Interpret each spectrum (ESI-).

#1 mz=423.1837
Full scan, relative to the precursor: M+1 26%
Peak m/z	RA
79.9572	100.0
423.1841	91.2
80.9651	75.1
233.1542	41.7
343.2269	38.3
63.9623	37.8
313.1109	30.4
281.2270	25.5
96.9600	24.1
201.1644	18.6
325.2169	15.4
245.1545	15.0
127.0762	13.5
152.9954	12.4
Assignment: Likely formula C22H32O6S ([M-H]-, ion C22H31O6S-). Estimated probability 0.99. Elutes at 312 s. Energy setting: 30.
Peaks:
423.1841: precursor
343.2269: C22H31O3-
325.2169: C22H29O2-
313.1109: C15H21O5S-
281.2270: C21H29-
245.1545: C16H21O2-
233.1542: C15H21O2-
201.1644: C15H21-
127.0762: C7H11O2-
96.9600: HO4S-
80.9651: HO3S-

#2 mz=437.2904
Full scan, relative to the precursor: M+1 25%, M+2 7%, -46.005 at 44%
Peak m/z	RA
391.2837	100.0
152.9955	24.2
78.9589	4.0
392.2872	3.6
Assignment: Ion formula C25H41O6-; adduct and structure open. Class: Steroids and steroid derivatives. Estimated probability 1.00. Elutes at 312 s. Energy setting: 30.
Peaks:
391.2837: C24H39O4-

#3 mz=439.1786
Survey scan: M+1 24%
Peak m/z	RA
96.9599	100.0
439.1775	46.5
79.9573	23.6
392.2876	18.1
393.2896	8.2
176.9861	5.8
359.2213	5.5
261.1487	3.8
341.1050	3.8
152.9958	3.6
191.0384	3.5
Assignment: Likely formula C22H32O7S ([M-H]-, ion C22H31O7S-). Estimated probability 0.97. Elutes at 312 s. Energy setting: 30.
Peaks:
439.1775: precursor
359.2213: C22H31O4-
176.9861: C5H5O5S-
96.9599: HO4S-

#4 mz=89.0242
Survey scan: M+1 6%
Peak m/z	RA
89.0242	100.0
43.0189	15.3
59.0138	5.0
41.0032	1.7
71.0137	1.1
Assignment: Ion formula C3H5O3-; adduct and structure open. May be an in-source fragment. Estimated probability 1.00. Elutes at 313 s. Energy setting: 30.
Peaks:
89.0242: precursor
71.0137: C3H3O2-
59.0138: C2H3O2-
43.0189: C2H3O-
41.0032: C2HO-

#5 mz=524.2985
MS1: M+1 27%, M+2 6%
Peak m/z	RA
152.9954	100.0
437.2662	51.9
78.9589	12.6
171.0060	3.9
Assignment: [M-H]- of LPS 18:0, C24H48NO9P; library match, given at the level the spectrum supports. Compound class: lysophosphatidylserine. Elutes at 313 s. Energy setting: 30.
Peaks:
437.2662: C21H42O7P-
171.0060: C3H8O6P-
152.9954: C3H6O5P-
78.9589: O3P-

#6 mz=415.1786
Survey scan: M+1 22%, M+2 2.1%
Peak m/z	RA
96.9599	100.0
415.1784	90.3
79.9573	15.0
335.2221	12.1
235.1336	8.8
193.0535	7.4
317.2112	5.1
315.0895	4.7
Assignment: Likely formula C20H32O7S ([M-H]-, ion C20H31O7S-). Estimated probability 0.98. Elutes at 314 s. Energy setting: 30.
Peaks:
415.1784: precursor
335.2221: C20H31O4-
317.2112: C20H29O3-
315.0895: C14H19O6S-
235.1336: C14H19O3-
193.0535: C7H13O4S-
96.9599: HO4S-

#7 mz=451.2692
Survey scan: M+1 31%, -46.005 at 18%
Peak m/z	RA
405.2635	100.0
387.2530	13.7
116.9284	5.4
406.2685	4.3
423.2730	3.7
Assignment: Ion formula C25H39O7-; adduct and structure open. Class: Steroids and steroid derivatives. Estimated probability 1.00. Elutes at 316 s. Energy setting: 30.
Peaks:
405.2635: C24H37O5-
387.2530: C24H35O4-

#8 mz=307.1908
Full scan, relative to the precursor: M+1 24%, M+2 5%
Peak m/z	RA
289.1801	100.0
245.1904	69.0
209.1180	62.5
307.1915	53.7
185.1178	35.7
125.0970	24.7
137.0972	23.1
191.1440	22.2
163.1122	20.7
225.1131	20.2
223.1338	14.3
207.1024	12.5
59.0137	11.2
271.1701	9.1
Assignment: Likely formula C18H28O4 ([M-H]-, ion C18H27O4-). Estimated probability 0.98. Elutes at 316 s. Energy setting: 30.
Peaks:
307.1915: precursor
289.1801: C18H25O3-
271.1701: C18H23O2-
245.1904: C17H25O-
225.1131: C12H17O4-
223.1338: C13H19O3-
209.1180: C12H17O3-
207.1024: C12H15O3-
191.1440: C13H19O-
185.1178: C10H17O3-
163.1122: C11H15O-
137.0972: C9H13O-
125.0970: C8H13O-
59.0137: C2H3O2-

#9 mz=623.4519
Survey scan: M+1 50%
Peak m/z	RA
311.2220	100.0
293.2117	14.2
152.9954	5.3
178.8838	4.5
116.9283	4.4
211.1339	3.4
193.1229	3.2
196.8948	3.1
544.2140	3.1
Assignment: Ion formula C36H63O8-; adduct and structure open. Estimated probability 0.99. Elutes at 316 s. Energy setting: 30.
Peaks:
311.2220: C18H31O4-
293.2117: C18H29O3-

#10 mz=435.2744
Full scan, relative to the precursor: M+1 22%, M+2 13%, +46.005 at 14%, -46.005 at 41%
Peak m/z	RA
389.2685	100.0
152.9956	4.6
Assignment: Ion formula C25H39O6-; adduct and structure open. Class: Steroids and steroid derivatives. Estimated probability 1.00. Elutes at 316 s. Energy setting: 30.
Peaks:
389.2685: C24H37O4-

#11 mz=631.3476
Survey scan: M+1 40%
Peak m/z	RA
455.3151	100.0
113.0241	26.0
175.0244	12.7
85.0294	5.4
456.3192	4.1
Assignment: Likely formula C35H52O10 ([M-H]-, ion C35H51O10-). Estimated probability 0.89. Elutes at 317 s. Energy setting: 30.
Peaks:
455.3151: C29H43O4-
175.0244: C6H7O6-
113.0241: C5H5O3-
85.0294: C4H5O2-

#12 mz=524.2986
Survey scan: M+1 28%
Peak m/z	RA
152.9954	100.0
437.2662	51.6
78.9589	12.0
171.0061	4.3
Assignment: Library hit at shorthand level: LPS 18:0 | C24H48NO9P | [M-H]-. Compound class: lysophosphatidylserine. Elutes at 317 s. Energy setting: 30.
Peaks:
437.2662: C21H42O7P-
171.0061: C3H8O6P-
152.9954: C3H6O5P-
78.9589: O3P-

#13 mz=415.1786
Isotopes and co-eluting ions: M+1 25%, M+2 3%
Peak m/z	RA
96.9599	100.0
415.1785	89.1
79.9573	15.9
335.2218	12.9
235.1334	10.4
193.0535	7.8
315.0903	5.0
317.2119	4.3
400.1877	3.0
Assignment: Likely formula C20H32O7S ([M-H]-, ion C20H31O7S-). Estimated probability 0.98. Elutes at 318 s. Energy setting: 30.
Peaks:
415.1785: precursor
335.2218: C20H31O4-
317.2119: C20H29O3-
315.0903: C14H19O6S-
235.1334: C14H19O3-
193.0535: C7H13O4S-
96.9599: HO4S-

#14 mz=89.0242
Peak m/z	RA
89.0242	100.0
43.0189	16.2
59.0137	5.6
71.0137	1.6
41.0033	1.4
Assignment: Ion formula C3H5O3-; adduct and structure open. Estimated probability 1.00. Elutes at 319 s. Energy setting: 30.
Peaks:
89.0242: precursor
71.0137: C3H3O2-
59.0137: C2H3O2-
43.0189: C2H3O-
41.0033: C2HO-

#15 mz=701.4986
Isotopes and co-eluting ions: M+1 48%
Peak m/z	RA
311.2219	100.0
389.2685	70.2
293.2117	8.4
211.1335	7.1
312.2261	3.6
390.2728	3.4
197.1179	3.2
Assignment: Formula C42H70O8 ([M-H]-), rings plus double bonds: 8. No structure assigned. Elutes at 319 s. Energy setting: 30.
Peaks:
389.2685: C24H37O4-
311.2219: C18H31O4-
293.2117: C18H29O3-
211.1335: C12H19O3-

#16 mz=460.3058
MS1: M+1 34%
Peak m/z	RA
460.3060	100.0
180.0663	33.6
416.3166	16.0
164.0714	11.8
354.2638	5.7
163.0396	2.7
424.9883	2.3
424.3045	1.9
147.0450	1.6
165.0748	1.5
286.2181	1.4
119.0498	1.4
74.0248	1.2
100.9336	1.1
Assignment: Likely formula C27H43NO5 ([M-H]-, ion C27H42NO5-). Class: Carboxylic acids and derivatives. Estimated probability 0.97. Elutes at 320 s. Energy setting: 30.
Peaks:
460.3060: precursor
416.3166: C26H42NO3-
354.2638: C20H36NO4-
180.0663: C9H10NO3-
164.0714: C9H10NO2-
163.0396: C9H7O3-
147.0450: C9H7O2-
119.0498: C8H7O-

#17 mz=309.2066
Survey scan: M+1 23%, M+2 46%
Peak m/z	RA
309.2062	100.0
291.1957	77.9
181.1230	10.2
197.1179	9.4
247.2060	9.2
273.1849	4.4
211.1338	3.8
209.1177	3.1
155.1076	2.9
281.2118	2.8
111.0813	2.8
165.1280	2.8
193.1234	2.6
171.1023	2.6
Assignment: Ion formula C18H29O4-; adduct and structure open. Class: Fatty Acyls. Estimated probability 1.00. Elutes at 320 s. Energy setting: 30.
Peaks:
309.2062: precursor
291.1957: C18H27O3-
273.1849: C18H25O2-
247.2060: C17H27O-
211.1338: C12H19O3-
197.1179: C11H17O3-
181.1230: C11H17O2-

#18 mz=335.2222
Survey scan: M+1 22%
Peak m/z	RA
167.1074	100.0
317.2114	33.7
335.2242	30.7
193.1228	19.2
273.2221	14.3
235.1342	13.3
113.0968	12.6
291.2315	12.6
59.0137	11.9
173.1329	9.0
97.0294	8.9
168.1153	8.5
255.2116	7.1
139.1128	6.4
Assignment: Ion formula C20H31O4-; adduct and structure open. Class: Fatty Acyls. Estimated probability 1.00. Elutes at 320 s. Energy setting: 30.
Peaks:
335.2242: precursor
317.2114: C20H29O3-
291.2315: C19H31O2-
273.2221: C19H29O-
255.2116: C19H27-
235.1342: C14H19O3-
193.1228: C12H17O2-
173.1329: C13H17-
167.1074: C10H15O2-
139.1128: C9H15O-
113.0968: C7H13O-
97.0294: C5H5O2-
59.0137: C2H3O2-

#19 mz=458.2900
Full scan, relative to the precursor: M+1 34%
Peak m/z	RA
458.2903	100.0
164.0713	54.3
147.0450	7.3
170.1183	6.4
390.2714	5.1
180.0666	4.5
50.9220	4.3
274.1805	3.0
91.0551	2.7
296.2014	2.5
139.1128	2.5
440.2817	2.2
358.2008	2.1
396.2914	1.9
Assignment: Likely formula C27H41NO5 ([M-H]-, ion C27H40NO5-). Class: Carboxylic acids and derivatives. Estimated probability 0.97. Elutes at 320 s. Energy setting: 30.
Peaks:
458.2903: precursor
296.2014: C20H26NO-
274.1805: C17H24NO2-
180.0666: C9H10NO3-
170.1183: C9H16NO2-
164.0713: C9H10NO2-
147.0450: C9H7O2-
139.1128: C9H15O-
91.0551: C7H7-

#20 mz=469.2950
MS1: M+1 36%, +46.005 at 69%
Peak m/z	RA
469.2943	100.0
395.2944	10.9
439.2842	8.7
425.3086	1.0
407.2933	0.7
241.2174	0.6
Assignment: Ion formula C29H41O5-; adduct and structure open. Estimated probability 0.98. Elutes at 321 s. Energy setting: 30.
Peaks:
469.2943: precursor
439.2842: C28H39O4-
395.2944: C27H39O2-
241.2174: C15H29O2-

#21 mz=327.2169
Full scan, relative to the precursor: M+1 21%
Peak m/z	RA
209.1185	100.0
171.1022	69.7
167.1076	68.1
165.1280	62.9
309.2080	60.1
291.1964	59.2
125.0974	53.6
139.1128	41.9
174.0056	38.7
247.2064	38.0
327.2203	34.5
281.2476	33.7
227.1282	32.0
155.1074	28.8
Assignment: Likely formula C18H32O5 ([M-H]-, ion C18H31O5-). Estimated probability 0.94. Elutes at 321 s. Energy setting: 30.
Peaks:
327.2203: precursor
291.1964: C18H27O3-
247.2064: C17H27O-
227.1282: C12H19O4-
209.1185: C12H17O3-
171.1022: C9H15O3-
167.1076: C10H15O2-
165.1280: C11H17O-
155.1074: C9H15O2-
139.1128: C9H15O-
125.0974: C8H13O-

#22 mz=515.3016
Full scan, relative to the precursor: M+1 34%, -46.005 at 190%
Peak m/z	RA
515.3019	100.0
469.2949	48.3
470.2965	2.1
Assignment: Ion formula C30H43O7-; adduct and structure open. This ion alone may not settle the call. Estimated probability 0.92. Elutes at 321 s. Energy setting: 30.
Peaks:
515.3019: precursor
469.2949: C29H41O5-

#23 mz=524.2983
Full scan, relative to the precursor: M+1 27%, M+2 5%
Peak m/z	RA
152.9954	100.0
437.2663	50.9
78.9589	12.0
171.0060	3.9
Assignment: LPS 18:0, C24H48NO9P, [M-H]- (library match). Compound class: lysophosphatidylserine. Elutes at 322 s. Energy setting: 30.
Peaks:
437.2663: C21H42O7P-
171.0060: C3H8O6P-
152.9954: C3H6O5P-
78.9589: O3P-

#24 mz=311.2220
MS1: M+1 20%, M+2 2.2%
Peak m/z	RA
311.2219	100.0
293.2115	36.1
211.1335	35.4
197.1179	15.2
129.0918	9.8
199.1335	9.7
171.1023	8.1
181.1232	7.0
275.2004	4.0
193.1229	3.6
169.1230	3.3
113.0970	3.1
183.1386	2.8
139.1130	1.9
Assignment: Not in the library, but it fragments like FA 18:2;O offset by +15.9949 = +O. So [M-H]- of C18H32O4. Probably an extra oxygen (hydroxylated or oxidized form); the site is not known. The formula is firmer than the structure. Elutes at 322 s. Energy setting: 30.
Peaks:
311.2219: precursor
293.2115: C18H29O3-
275.2004: C18H27O2-
211.1335: C12H19O3-
199.1335: C11H19O3-
197.1179: C11H17O3-
193.1229: C12H17O2-
183.1386: C11H19O2-
181.1232: C11H17O2-
171.1023: C9H15O3-
169.1230: C10H17O2-
129.0918: C7H13O2-
113.0970: C7H13O-

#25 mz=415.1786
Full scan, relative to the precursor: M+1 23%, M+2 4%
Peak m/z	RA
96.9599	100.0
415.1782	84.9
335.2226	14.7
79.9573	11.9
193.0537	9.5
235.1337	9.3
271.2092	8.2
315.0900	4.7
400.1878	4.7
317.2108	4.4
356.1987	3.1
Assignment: Likely formula C20H32O7S ([M-H]-, ion C20H31O7S-). Estimated probability 0.96. Elutes at 323 s. Energy setting: 30.
Peaks:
415.1782: precursor
335.2226: C20H31O4-
317.2108: C20H29O3-
315.0900: C14H19O6S-
235.1337: C14H19O3-
193.0537: C7H13O4S-
96.9599: HO4S-

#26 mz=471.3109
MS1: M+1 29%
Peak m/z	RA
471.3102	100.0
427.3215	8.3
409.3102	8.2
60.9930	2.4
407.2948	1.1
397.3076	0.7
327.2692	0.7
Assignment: Ion formula C29H43O5-; adduct and structure open. Estimated probability 1.00. Elutes at 323 s. Energy setting: 30.
Peaks:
471.3102: precursor
427.3215: C28H43O3-
409.3102: C28H41O2-
407.2948: C28H39O2-
327.2692: C23H35O-
60.9930: CHO3-

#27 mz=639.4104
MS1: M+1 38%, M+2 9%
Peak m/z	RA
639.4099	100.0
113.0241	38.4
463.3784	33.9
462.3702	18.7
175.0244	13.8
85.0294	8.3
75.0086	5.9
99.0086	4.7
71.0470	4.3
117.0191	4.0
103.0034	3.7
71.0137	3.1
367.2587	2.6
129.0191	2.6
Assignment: Ion formula C35H59O10-; adduct and structure open. Estimated probability 0.98. Elutes at 324 s. Energy setting: 30.
Peaks:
639.4099: precursor
463.3784: C29H51O4-
462.3702: C29H50O4-•
175.0244: C6H7O6-
129.0191: C5H5O4-
117.0191: C4H5O4-
113.0241: C5H5O3-
103.0034: C3H3O4-
99.0086: C4H3O3-
85.0294: C4H5O2-
75.0086: C2H3O3-
71.0137: C3H3O2-

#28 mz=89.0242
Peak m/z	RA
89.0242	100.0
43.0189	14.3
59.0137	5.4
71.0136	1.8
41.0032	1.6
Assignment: Ion formula C3H5O3-; adduct and structure open. Estimated probability 1.00. Elutes at 324 s. Energy setting: 30.
Peaks:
89.0242: precursor
71.0136: C3H3O2-
59.0137: C2H3O2-
43.0189: C2H3O-
41.0032: C2HO-

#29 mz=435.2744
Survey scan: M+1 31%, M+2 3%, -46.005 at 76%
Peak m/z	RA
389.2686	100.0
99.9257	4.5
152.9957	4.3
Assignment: Ion formula C25H39O6-; adduct and structure open. Class: Steroids and steroid derivatives. Estimated probability 0.98. Elutes at 324 s. Energy setting: 30.
Peaks:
389.2686: C24H37O4-

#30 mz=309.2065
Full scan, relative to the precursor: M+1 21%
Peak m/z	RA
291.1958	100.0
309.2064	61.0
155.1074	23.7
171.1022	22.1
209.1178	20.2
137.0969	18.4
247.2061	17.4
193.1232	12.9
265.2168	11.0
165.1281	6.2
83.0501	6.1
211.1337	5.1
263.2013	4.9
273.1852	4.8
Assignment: Ion formula C18H29O4-; adduct and structure open. Class: Fatty Acyls. Estimated probability 1.00. Elutes at 324 s. Energy setting: 30.
Peaks:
309.2064: precursor
291.1958: C18H27O3-
273.1852: C18H25O2-
265.2168: C17H29O2-
263.2013: C17H27O2-
247.2061: C17H27O-
211.1337: C12H19O3-
209.1178: C12H17O3-
193.1232: C12H17O2-
171.1022: C9H15O3-
165.1281: C11H17O-
155.1074: C9H15O2-
137.0969: C9H13O-
83.0501: C5H7O-

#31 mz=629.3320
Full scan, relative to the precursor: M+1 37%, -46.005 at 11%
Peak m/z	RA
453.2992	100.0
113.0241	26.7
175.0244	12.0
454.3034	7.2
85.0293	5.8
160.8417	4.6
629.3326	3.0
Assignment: Tentative composition C35H49O10-. Estimated probability 0.66. Elutes at 325 s. Energy setting: 30.
Peaks:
629.3326: precursor
453.2992: C29H41O4-
175.0244: C6H7O6-
113.0241: C5H5O3-
85.0293: C4H5O2-

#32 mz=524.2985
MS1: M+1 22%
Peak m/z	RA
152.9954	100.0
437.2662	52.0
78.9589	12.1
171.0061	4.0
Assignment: LPS 18:0, C24H48NO9P, [M-H]- (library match). The spectrum gives chain length, not branching or attachment site. Compound class: lysophosphatidylserine. Elutes at 326 s. Energy setting: 30.
Peaks:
437.2662: C21H42O7P-
171.0061: C3H8O6P-
152.9954: C3H6O5P-
78.9589: O3P-

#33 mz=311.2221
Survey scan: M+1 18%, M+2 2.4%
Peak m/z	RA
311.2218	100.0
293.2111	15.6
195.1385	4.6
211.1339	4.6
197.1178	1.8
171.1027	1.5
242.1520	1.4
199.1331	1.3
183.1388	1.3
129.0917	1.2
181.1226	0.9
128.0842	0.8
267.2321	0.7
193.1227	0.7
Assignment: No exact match. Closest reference: FA 18:2;O ([M-H]- 295.2279), shifted by +15.9949 (+O). So [M-H]- of C18H32O4. The formula is firmer than the structure. Elutes at 326 s. Energy setting: 30.
Peaks:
311.2218: precursor
293.2111: C18H29O3-
267.2321: C17H31O2-
211.1339: C12H19O3-
199.1331: C11H19O3-
197.1178: C11H17O3-
195.1385: C12H19O2-
193.1227: C12H17O2-
183.1388: C11H19O2-
181.1226: C11H17O2-
171.1027: C9H15O3-
129.0917: C7H13O2-

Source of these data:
Organism or sample type: Mus musculus
Instrument: Thermo Orbitrap Exploris 120
Run details: strain: C57BL/6J; dose: 24 mg/kg; treatment: sodium fluoride (gavage); material: ileal contents; extract: 80% methanol-water; time: 8 weeks
Project: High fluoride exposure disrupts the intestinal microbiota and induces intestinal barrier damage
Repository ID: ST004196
